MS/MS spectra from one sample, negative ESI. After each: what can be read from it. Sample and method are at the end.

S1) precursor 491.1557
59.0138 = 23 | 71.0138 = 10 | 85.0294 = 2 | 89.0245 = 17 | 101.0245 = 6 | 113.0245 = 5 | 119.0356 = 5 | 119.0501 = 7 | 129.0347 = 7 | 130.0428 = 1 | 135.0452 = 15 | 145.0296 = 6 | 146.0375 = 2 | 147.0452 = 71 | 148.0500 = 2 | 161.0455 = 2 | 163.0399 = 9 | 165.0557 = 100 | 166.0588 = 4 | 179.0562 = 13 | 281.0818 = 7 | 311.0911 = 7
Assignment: Likely formula C24H28O11 ([M-H]-, ion C24H27O11-). Energy setting: 27.5.
Peak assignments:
59.0138 C2H3O2-
71.0138 C3H3O2-
89.0245 C3H5O3-
101.0245 C4H5O3-
113.0245 C5H5O3-
119.0356 C4H7O4-
119.0501 C8H7O-
129.0347 C9H5O-
135.0452 C8H7O2-
145.0296 C9H5O2-
147.0452 C9H7O2-
163.0399 C9H7O3-
165.0557 C9H9O3-
179.0562 C6H11O6-
281.0818 C17H13O4-

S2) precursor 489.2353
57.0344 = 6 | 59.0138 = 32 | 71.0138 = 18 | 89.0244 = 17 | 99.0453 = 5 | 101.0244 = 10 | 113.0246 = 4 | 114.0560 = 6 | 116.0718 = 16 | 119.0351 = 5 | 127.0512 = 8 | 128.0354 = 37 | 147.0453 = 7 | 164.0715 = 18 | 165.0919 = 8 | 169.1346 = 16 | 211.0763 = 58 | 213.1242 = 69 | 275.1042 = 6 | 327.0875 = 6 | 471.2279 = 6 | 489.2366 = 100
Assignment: Likely formula C24H34N4O7 ([M-H]-, ion C24H33N4O7-). Likely class: Polypeptides. Energy setting: 27.5.
Candidates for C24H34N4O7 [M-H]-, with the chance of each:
CC(C)C(NC(=O)C1CCCN1C(=O)C(CCC(=O)O)NC(=O)C(N)Cc1ccccc1)C(=O)O (in silico): 0.19
none of these: 0.81
Peak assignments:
57.0344 C3H5O-
59.0138 C2H3O2-
71.0138 C3H3O2-
89.0244 C3H5O3-
99.0453 C5H7O2-
101.0244 C4H5O3-
113.0246 C5H5O3-
114.0560 C5H8NO2-
116.0718 C5H10NO2-
119.0351 C4H7O4-
127.0512 C5H7N2O2-
128.0354 C5H6NO3-
147.0453 C9H7O2-
164.0715 C9H10NO2-
165.0919 C10H13O2-
169.1346 C9H17N2O-
211.0763 C14H11O2-
213.1242 C10H17N2O3-
275.1042 C14H15N2O4-
327.0875 C18H15O6-
489.2366 C24H33N4O7- precursor

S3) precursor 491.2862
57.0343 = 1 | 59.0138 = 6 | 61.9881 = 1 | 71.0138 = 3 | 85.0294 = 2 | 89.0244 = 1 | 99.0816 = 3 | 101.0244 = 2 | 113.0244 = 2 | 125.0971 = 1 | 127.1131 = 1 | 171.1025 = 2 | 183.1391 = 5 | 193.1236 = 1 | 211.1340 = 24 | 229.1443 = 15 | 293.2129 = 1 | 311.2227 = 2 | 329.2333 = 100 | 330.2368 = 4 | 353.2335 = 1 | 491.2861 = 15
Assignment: Composition C24H43O10-; not identified further. Likely class: Fatty Acyls. Energy setting: 27.5.
Peak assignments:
59.0138 C2H3O2-
183.1391 C11H19O2-
211.1340 C12H19O3-
229.1443 C12H21O4-
329.2333 C18H33O5-
491.2861 C24H43O10- precursor

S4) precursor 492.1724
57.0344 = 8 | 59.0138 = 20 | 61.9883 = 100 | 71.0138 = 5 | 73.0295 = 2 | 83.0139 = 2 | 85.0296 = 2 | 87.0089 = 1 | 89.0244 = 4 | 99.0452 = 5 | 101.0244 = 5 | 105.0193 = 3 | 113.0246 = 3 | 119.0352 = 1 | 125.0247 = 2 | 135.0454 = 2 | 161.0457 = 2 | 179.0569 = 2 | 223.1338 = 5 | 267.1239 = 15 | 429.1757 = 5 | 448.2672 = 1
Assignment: Formula only (level 4): ion C20H30NO13-; adduct uncertain. Energy setting: 27.5.
Peak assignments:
57.0344 C3H5O-
59.0138 C2H3O2-
71.0138 C3H3O2-
99.0452 C5H7O2-
101.0244 C4H5O3-
223.1338 C13H19O3-
267.1239 C14H19O5-

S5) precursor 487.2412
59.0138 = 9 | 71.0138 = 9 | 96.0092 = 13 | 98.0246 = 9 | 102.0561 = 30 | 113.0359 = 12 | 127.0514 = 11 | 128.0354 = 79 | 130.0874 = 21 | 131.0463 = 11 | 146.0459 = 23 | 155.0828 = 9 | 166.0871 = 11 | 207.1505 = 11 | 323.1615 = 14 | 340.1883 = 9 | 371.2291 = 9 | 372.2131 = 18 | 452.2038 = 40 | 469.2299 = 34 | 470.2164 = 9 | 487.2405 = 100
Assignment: Likely formula C21H36N4O9 ([M-H]-, ion C21H35N4O9-). Likely class: Polypeptides. Energy setting: 27.5.
Peak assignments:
59.0138 C2H3O2-
71.0138 C3H3O2-
96.0092 C4H2NO2-
98.0246 C4H4NO2-
102.0561 C4H8NO2-
113.0359 C4H5N2O2-
127.0514 C5H7N2O2-
128.0354 C5H6NO3-
130.0874 C6H12NO2-
131.0463 C4H7N2O3-
146.0459 C5H8NO4-
155.0828 C7H11N2O2-
166.0871 C9H12NO2-
207.1505 C12H19N2O-
323.1615 C16H23N2O5-
340.1883 C16H26N3O5-
452.2038 C21H30N3O8- (loss of H2O + NH3)
469.2299 C21H33N4O8- (loss of H2O)
470.2164 C21H32N3O9- (loss of NH3)
487.2405 C21H35N4O9- precursor

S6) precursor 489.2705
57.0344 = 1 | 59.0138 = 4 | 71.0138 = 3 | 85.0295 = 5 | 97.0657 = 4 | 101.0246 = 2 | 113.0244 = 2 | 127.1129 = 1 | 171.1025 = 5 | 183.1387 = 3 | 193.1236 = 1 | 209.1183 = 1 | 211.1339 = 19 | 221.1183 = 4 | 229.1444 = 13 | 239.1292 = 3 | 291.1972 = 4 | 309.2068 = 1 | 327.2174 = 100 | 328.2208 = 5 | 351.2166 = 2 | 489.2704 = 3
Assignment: Composition C24H41O10-; not identified further. Likely class: Fatty Acyls. Energy setting: 27.5.
Peak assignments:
59.0138 C2H3O2-
85.0295 C4H5O2-
97.0657 C6H9O-
171.1025 C9H15O3-
211.1339 C12H19O3-
229.1444 C12H21O4-
327.2174 C18H31O5-
489.2704 C24H41O10- precursor

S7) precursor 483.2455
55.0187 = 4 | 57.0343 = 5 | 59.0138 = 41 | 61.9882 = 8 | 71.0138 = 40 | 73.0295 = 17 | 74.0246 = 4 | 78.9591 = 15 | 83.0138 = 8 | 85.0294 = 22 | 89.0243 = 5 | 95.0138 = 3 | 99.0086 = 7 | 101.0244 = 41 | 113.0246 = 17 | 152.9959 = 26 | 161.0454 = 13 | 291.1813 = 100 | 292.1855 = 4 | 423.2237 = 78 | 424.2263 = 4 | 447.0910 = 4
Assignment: Likely formula C19H36O10 ([M+CH3COO]-, ion C21H39O12-). Likely class: Fatty Acyls. Energy setting: 27.5.
Candidates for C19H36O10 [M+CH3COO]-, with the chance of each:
CCCCCCCCOC1OC(COC2OCC(O)C(O)C2O)C(O)C(O)C1O: 0.10
none of these: 0.90
Peak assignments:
57.0343 C3H5O-
59.0138 C2H3O2-
71.0138 C3H3O2-
73.0295 C3H5O2-
83.0138 C4H3O2-
85.0294 C4H5O2-
89.0243 C3H5O3-
99.0086 C4H3O3-
101.0244 C4H5O3-
113.0246 C5H5O3-
161.0454 C6H9O5-
291.1813 C14H27O6-
423.2237 C19H35O10- (loss of C2H4O2)

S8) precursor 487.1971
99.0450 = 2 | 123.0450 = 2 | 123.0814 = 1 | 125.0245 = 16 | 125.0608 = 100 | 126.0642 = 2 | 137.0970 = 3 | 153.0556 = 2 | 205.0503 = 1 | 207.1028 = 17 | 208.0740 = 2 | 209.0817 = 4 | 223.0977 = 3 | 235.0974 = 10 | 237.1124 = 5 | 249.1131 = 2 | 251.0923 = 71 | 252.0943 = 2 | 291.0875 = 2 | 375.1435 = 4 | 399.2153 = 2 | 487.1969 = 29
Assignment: Tentative composition C26H31O9-. Energy setting: 27.5.
Peak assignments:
125.0245 C6H5O3-
125.0608 C7H9O2-
207.1028 C12H15O3-
209.0817 C11H13O4-
235.0974 C13H15O4-
251.0923 C13H15O5-
487.1969 C26H31O9- precursor

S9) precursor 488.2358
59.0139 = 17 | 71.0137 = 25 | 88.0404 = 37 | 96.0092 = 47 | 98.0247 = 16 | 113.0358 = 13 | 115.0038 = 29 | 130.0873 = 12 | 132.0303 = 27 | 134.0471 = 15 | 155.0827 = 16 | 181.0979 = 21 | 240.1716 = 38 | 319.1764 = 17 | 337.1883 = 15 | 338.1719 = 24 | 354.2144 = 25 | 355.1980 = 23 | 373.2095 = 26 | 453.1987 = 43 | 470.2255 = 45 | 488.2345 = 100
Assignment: Likely formula C20H35N5O9 ([M-H]-, ion C20H34N5O9-). Energy setting: 27.5.
Peak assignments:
59.0139 C2H3O2-
71.0137 C3H3O2-
88.0404 C3H6NO2-
96.0092 C4H2NO2-
98.0247 C4H4NO2-
113.0358 C4H5N2O2-
115.0038 C4H3O4-
130.0873 C6H12NO2-
132.0303 C4H6NO4-
134.0471 C5H4N5-
155.0827 C7H11N2O2-
181.0979 C9H13N2O2-
240.1716 C12H22N3O2-
319.1764 C15H27O7-
338.1719 C16H24N3O5-
373.2095 C16H29N4O6-
453.1987 C20H29N4O8- (loss of H2O + NH3)
470.2255 C20H32N5O8- (loss of H2O)
488.2345 C20H34N5O9- precursor

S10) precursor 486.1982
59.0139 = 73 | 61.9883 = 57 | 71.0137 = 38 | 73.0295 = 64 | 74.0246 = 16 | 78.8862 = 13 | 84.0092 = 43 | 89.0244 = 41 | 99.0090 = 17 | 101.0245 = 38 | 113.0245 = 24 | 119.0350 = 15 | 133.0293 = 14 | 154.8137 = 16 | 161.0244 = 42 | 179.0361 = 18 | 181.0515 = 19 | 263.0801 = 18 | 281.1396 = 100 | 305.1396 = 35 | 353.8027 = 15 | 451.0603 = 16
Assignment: Tentative composition C22H32NO11-. Energy setting: 27.5.
Peak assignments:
59.0139 C2H3O2-
71.0137 C3H3O2-
73.0295 C3H5O2-
74.0246 C2H4NO2-
84.0092 C3H2NO2-
89.0244 C3H5O3-
99.0090 C4H3O3-
101.0245 C4H5O3-
113.0245 C5H5O3-
119.0350 C4H7O4-
133.0293 C8H5O2-
161.0244 C9H5O3-
179.0361 C9H7O4-
181.0515 C9H9O4-
263.0801 C13H13NO5-•
281.1396 C15H21O5-
305.1396 C17H21O5-

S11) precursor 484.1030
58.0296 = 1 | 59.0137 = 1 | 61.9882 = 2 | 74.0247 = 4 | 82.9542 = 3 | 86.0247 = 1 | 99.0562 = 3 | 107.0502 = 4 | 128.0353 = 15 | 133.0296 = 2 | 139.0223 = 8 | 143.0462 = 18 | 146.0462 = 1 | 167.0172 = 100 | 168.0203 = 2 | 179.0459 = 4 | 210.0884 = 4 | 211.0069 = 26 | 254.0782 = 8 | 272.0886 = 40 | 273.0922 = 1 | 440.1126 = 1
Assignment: Composition C19H22N3O10S-; not identified further. Likely class: Carboxylic acids and derivatives. Energy setting: 27.5.
Peak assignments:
128.0353 C5H6NO3-
139.0223 C7H7OS-
143.0462 C5H7N2O3-
167.0172 C8H7O2S-
211.0069 C9H7O4S-
254.0782 C10H12N3O5-
272.0886 C10H14N3O6-

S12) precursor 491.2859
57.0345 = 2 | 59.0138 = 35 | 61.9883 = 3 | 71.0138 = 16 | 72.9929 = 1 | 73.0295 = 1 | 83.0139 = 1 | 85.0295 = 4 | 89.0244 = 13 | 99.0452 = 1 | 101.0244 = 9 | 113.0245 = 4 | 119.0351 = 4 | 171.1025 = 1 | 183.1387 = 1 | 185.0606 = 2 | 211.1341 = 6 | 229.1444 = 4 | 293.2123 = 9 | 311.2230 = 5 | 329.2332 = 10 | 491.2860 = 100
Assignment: Likely formula C24H44O10 ([M-H]-, ion C24H43O10-). Energy setting: 27.5.
Peak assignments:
57.0345 C3H5O-
59.0138 C2H3O2-
71.0138 C3H3O2-
73.0295 C3H5O2-
85.0295 C4H5O2-
89.0244 C3H5O3-
101.0244 C4H5O3-
113.0245 C5H5O3-
119.0351 C4H7O4-
185.0606 C12H9O2-
211.1341 C12H19O3-
229.1444 C12H21O4-
293.2123 C18H29O3-
311.2230 C18H31O4-
329.2332 C18H33O5-
491.2860 C24H43O10- precursor

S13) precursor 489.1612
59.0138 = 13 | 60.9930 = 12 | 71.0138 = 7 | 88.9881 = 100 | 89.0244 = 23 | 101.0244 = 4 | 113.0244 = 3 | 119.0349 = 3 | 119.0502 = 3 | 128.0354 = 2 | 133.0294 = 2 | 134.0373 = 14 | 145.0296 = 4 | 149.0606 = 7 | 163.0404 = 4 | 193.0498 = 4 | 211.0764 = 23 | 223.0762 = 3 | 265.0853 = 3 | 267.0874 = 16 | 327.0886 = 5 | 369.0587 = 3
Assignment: Tentative composition C21H29O13-. Energy setting: 27.5.
Peak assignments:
59.0138 C2H3O2-
60.9930 CHO3-
71.0138 C3H3O2-
88.9881 C2HO4-
89.0244 C3H5O3-
101.0244 C4H5O3-
134.0373 C8H6O2-•
145.0296 C9H5O2-
149.0606 C9H9O2-
211.0764 C14H11O2-
267.0874 C13H15O6-
327.0886 C18H15O6-

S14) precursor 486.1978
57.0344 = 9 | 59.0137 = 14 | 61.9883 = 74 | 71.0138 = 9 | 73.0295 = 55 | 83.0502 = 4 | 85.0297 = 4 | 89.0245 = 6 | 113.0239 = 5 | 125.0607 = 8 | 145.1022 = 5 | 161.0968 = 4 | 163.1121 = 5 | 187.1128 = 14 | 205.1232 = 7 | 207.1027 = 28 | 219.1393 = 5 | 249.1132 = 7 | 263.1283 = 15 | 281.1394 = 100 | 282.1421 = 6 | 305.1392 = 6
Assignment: Precursor ion composition C22H32NO11-; no structure assigned. Energy setting: 27.5.
Peak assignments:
57.0344 C3H5O-
59.0137 C2H3O2-
71.0138 C3H3O2-
73.0295 C3H5O2-
83.0502 C5H7O-
89.0245 C3H5O3-
113.0239 C5H5O3-
125.0607 C7H9O2-
145.1022 C11H13-
161.0968 C11H13O-
163.1121 C11H15O-
187.1128 C13H15O-
205.1232 C13H17O2-
207.1027 C12H15O3-
219.1393 C14H19O2-
249.1132 C14H17O4-
263.1283 C15H19O4-
281.1394 C15H21O5-
305.1392 C17H21O5-

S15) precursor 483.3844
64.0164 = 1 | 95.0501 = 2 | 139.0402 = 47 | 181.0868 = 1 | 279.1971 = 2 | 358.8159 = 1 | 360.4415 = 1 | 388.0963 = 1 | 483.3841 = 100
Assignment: Tentative composition C32H51O3-. Energy setting: 27.5.
Peak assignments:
95.0501 C6H7O-
139.0402 C7H7O3-
279.1971 C17H27O3-
483.3841 C32H51O3- precursor

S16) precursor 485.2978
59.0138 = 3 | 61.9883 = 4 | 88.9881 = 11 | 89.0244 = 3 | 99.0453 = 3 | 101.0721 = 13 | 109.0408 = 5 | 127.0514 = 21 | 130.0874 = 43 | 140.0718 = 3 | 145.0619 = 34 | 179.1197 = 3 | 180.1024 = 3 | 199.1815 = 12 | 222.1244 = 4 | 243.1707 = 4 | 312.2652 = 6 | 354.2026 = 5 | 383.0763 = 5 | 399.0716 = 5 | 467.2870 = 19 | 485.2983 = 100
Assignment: Likely formula C23H42N4O7 ([M-H]-, ion C23H41N4O7-). Energy setting: 27.5.
Peak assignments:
59.0138 C2H3O2-
88.9881 C2HO4-
89.0244 C3H5O3-
99.0453 C5H7O2-
101.0721 C4H9N2O-
109.0408 C5H5N2O-
127.0514 C5H7N2O2-
130.0874 C6H12NO2-
140.0718 C7H10NO2-
145.0619 C5H9N2O3-
179.1197 C10H15N2O-
180.1024 C10H14NO2-
199.1815 C11H23N2O-
222.1244 C11H16N3O2-
243.1707 C12H23N2O3-
312.2652 C17H34N3O2-
467.2870 C23H39N4O6- (loss of H2O)
485.2983 C23H41N4O7- precursor

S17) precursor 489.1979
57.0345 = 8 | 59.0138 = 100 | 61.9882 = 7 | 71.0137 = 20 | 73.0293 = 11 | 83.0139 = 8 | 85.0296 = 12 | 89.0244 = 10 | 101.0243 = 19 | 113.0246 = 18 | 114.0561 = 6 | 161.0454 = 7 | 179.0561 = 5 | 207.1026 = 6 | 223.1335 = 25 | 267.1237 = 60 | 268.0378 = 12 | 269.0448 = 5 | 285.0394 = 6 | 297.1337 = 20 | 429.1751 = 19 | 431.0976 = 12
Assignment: Composition C22H33O12-; not identified further. Energy setting: 27.5.
Peak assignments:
57.0345 C3H5O-
59.0138 C2H3O2-
71.0137 C3H3O2-
73.0293 C3H5O2-
83.0139 C4H3O2-
85.0296 C4H5O2-
89.0244 C3H5O3-
101.0243 C4H5O3-
113.0246 C5H5O3-
161.0454 C6H9O5-
179.0561 C6H11O6-
207.1026 C12H15O3-
223.1335 C13H19O3-
267.1237 C14H19O5-
268.0378 C15H8O5-•

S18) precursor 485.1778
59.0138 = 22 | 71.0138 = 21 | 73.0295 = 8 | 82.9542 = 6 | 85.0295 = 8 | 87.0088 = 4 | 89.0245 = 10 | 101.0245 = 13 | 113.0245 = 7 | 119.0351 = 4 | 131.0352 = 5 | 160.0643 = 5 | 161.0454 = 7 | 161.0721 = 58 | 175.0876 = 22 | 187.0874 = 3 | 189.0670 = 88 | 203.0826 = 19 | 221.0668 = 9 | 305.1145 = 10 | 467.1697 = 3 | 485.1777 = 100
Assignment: Likely formula C21H30N2O11 ([M-H]-, ion C21H29N2O11-). Energy setting: 27.5.
Peak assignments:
59.0138 C2H3O2-
71.0138 C3H3O2-
73.0295 C3H5O2-
85.0295 C4H5O2-
87.0088 C3H3O3-
89.0245 C3H5O3-
101.0245 C4H5O3-
113.0245 C5H5O3-
119.0351 C4H7O4-
131.0352 C5H7O4-
161.0454 C6H9O5-
161.0721 C9H9N2O-
175.0876 C10H11N2O-
189.0670 C10H9N2O2-
203.0826 C11H11N2O2-
221.0668 C8H13O7-
305.1145 C15H17N2O5-
485.1777 C21H29N2O11- precursor

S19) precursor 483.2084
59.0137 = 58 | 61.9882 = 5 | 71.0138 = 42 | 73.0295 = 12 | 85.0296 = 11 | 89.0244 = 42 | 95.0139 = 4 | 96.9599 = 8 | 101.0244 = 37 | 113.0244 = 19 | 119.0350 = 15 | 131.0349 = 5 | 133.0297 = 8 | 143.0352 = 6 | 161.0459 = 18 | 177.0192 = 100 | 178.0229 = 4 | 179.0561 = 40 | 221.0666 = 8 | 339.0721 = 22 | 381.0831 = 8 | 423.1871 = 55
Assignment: Composition C20H35O13-; not identified further. Energy setting: 27.5.
Peak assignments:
59.0137 C2H3O2-
71.0138 C3H3O2-
73.0295 C3H5O2-
85.0296 C4H5O2-
89.0244 C3H5O3-
95.0139 C5H3O2-
101.0244 C4H5O3-
113.0244 C5H5O3-
119.0350 C4H7O4-
131.0349 C5H7O4-
133.0297 C8H5O2-
143.0352 C6H7O4-
161.0459 C6H9O5-
177.0192 C9H5O4-
179.0561 C6H11O6-
221.0666 C8H13O7-
423.1871 C18H31O11- (loss of C2H4O2)

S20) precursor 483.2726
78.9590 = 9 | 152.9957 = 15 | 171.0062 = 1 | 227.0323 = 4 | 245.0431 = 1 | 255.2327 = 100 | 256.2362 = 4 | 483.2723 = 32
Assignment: lysophosphatidylglycerol; LPG 16:0; C22H45O9P; [M-H]-. Energy setting: 27.5.
Peak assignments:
78.9590 O3P-
152.9957 C3H6O5P-
255.2327 C16H31O2-
483.2723 C22H44O9P- precursor

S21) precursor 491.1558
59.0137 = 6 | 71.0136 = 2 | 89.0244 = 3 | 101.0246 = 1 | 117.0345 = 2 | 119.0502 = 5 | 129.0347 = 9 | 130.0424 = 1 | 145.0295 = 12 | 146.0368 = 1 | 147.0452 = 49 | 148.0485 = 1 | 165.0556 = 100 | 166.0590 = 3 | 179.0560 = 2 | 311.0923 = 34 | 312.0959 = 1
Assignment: Likely formula C24H28O11 ([M-H]-, ion C24H27O11-). Energy setting: 27.5.
Peak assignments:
59.0137 C2H3O2-
119.0502 C8H7O-
129.0347 C9H5O-
145.0295 C9H5O2-
147.0452 C9H7O2-
165.0556 C9H9O3-
311.0923 C18H15O5-

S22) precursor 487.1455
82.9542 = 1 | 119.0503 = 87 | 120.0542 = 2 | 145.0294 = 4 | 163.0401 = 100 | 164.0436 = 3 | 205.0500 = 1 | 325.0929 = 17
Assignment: Likely formula C21H28O13 ([M-H]-, ion C21H27O13-). Energy setting: 27.5.
Peak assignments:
119.0503 C8H7O-
145.0294 C9H5O2-
163.0401 C9H7O3-
325.0929 C15H17O8-

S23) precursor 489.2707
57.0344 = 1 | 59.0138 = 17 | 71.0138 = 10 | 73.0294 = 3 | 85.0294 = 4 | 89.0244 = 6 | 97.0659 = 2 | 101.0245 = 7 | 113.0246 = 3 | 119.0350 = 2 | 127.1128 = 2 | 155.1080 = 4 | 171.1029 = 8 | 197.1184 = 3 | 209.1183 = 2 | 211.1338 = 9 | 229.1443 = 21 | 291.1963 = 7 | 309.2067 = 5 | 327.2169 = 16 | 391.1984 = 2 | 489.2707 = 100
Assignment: Likely formula C24H42O10 ([M-H]-, ion C24H41O10-). Likely class: Fatty Acyls. Energy setting: 27.5.
Candidates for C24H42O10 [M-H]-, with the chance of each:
CCC=CCC(O)C(C=CC(O)CCCCCCCC(=O)O)OC1OC(CO)C(O)C(O)C1O (in silico): 0.13
none of these: 0.87
Peak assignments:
57.0344 C3H5O-
59.0138 C2H3O2-
71.0138 C3H3O2-
73.0294 C3H5O2-
85.0294 C4H5O2-
89.0244 C3H5O3-
97.0659 C6H9O-
101.0245 C4H5O3-
113.0246 C5H5O3-
119.0350 C4H7O4-
127.1128 C8H15O-
155.1080 C9H15O2-
171.1029 C9H15O3-
197.1184 C11H17O3-
209.1183 C12H17O3-
211.1338 C12H19O3-
229.1443 C12H21O4-
291.1963 C18H27O3-
309.2067 C18H29O4-
391.1984 C18H31O9- (loss of C6H10O)
489.2707 C24H41O10- precursor

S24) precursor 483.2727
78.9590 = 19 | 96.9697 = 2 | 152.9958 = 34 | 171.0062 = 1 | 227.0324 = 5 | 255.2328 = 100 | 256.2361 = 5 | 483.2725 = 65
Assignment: Level 3: LPG 16:0 | C22H45O9P | [M-H]-. Energy setting: 27.5.
Peak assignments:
78.9590 O3P-
152.9958 C3H6O5P-
227.0324 C6H12O7P-
255.2328 C16H31O2-
483.2725 C22H44O9P- precursor

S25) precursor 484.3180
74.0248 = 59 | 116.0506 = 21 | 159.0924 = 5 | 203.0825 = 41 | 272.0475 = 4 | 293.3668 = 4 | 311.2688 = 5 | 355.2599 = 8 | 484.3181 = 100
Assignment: Likely formula C28H43N3O4 ([M-H]-, ion C28H42N3O4-). Likely class: Carboxylic acids and derivatives. Energy setting: 27.5.
Candidates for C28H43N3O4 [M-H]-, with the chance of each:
CCCCCCCCCCCCCC(=O)NC(C)C(=O)NC(Cc1c[nH]c2ccccc12)C(=O)O (in silico): 0.09
CCCCCCCCCCCC(=O)NC(C(=O)NC(Cc1c[nH]c2ccccc12)C(=O)O)C(C)C (in silico): 0.04
CCCCCCCCCCC(=O)NC(CC(C)C)C(=O)NC(Cc1c[nH]c2ccccc12)C(=O)O (in silico): 0.03
none of these: 0.84
Peak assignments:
74.0248 C2H4NO2-
116.0506 C8H6N-
159.0924 C10H11N2-
203.0825 C11H11N2O2-
355.2599 C19H35N2O4-
484.3181 C28H42N3O4- precursor

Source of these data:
Species named by the depositors: Pinellia ternata
Acquired on: Q Exactive
Data set: Reference metabolome of Pinellia ternata, several tissues, redundant spectra removed
